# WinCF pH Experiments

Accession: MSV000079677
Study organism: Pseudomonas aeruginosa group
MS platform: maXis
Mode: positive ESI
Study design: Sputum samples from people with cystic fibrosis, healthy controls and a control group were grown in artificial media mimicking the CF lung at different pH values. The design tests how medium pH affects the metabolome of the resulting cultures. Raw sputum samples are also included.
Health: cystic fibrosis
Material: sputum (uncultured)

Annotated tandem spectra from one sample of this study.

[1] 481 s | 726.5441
strong (>30%): 184.073 337.274 [C21H37O3+] 339.289 [C21H39O3+] 392.291 [C20H43NO4P+]
medium (5-30%): 109.103 121.099 137.132 [C10H17+] 145.104 155.010 [C3H8O5P+] 169.155 173.016 186.077 200.125 289.281 338.276 339.174 339.339 340.293 349.237 [C21H33O4+] 364.261 364.291 390.280 [C27H36NO+] 462.304 489.267 545.428 588.537 [C38H70NO3+ loss of C3H7O4P] 589.554 [C39H73O3+ loss of C2H4NO4P] 666.481 [C38H69NO6P+ loss of C3H8O]
Interpretation: Ion formula C41H77NO7P+; adduct and structure open. Class: Glycerophospholipids. Estimated probability 0.98.

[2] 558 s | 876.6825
strong (>30%): 184.074
medium (5-30%): 185.081 [C9H13O4+] 264.271 265.106 448.224 502.292 [C25H45NO7P+] 601.526 690.660 876.676 [C52H95NO7P+ precursor]
weak (<5%): 81.997 121.106 125.000 168.068 184.029 204.084 246.947 329.163 358.297 375.213 478.188 494.561 514.361 518.484 551.503 687.610 689.652 861.756 874.654
Interpretation: Lipid: PC O-44:6 (C52H94NO7P, [M+H]+).

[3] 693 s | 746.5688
strong (>30%): 184.075 605.551 [C39H73O4+ loss of C2H8NO4P] 606.554 [C35H77NO4P+ loss of C6H4O4]
medium (5-30%): 81.067 85.104 95.089 109.103 111.111 151.150 253.136 265.252 [C18H33O+] 266.279 267.267 [C18H35O+] 291.234 308.294 [C20H38NO+] 310.314 341.299 342.349 385.286 416.267 432.069 593.421 603.536 [C39H71O4+ loss of C2H10NO4P] 604.539 [C35H75NO4P+ loss of C6H6O4] 606.628 607.557 699.557 743.559
Interpretation: Ion formula C41H81NO8P+; adduct and structure open. Class: Glycerophospholipids. Estimated probability 0.98.

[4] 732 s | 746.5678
strong (>30%): 184.074 605.552 [C39H73O4+ loss of C2H8NO4P] 606.552
medium (5-30%): 81.068 97.104 105.069 [C8H9+] 117.072 119.091 120.970 121.110 151.148 [C11H19+] 157.105 171.131 179.180 [C13H23+] 203.179 [C15H23+] 253.253 [C17H33O+] 265.297 267.165 267.272 340.297 356.141 361.276 364.263 [C25H34NO+] 392.308 421.266 604.546 [C35H75NO4P+ loss of C6H6O4] 607.552 744.493
Interpretation: Ion formula C41H81NO8P+; adduct and structure open. Class: Glycerophospholipids. Estimated probability 0.99.
